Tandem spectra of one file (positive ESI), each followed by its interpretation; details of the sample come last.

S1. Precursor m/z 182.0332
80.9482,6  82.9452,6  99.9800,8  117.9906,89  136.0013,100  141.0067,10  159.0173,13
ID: No annotation. It comes off at 38 s.

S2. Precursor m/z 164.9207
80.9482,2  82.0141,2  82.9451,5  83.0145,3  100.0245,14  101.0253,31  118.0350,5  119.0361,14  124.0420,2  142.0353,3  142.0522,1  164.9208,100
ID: Unassigned. It comes off at 38 s.

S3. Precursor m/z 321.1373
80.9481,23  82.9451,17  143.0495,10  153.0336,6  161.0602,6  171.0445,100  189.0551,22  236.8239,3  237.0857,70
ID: No annotation. It comes off at 39 s.

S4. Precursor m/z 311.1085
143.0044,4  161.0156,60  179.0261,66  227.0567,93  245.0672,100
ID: Unknown. It comes off at 42 s.

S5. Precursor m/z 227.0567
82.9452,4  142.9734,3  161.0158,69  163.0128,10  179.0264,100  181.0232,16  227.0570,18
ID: No confident match or formula. It comes off at 42 s.

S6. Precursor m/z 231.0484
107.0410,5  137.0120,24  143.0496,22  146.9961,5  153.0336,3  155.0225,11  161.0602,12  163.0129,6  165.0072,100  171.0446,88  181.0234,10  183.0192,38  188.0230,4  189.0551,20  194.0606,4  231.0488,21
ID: No confident match or formula. It comes off at 43 s.

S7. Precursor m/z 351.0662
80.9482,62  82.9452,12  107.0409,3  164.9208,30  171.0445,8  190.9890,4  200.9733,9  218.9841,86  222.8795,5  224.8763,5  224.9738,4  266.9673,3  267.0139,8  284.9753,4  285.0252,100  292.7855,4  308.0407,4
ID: No annotation. It comes off at 44 s.

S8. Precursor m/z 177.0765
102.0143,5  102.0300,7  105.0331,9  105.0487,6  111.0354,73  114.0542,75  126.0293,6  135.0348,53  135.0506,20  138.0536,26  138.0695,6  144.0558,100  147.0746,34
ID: Unknown. It comes off at 44 s.

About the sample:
Source given for the study: environmental samples
MS platform: Q Exactive
Study design: Non-targeted LC-MS/MS of solid-phase extracted (PPL) dissolved organic matter from coastal water and sea spray aerosol filters near the polluted river, compared with a reference pier site. The study asks whether anthropogenic chemicals and bacteria from coastal water pollution transfer to coastal aerosol.
This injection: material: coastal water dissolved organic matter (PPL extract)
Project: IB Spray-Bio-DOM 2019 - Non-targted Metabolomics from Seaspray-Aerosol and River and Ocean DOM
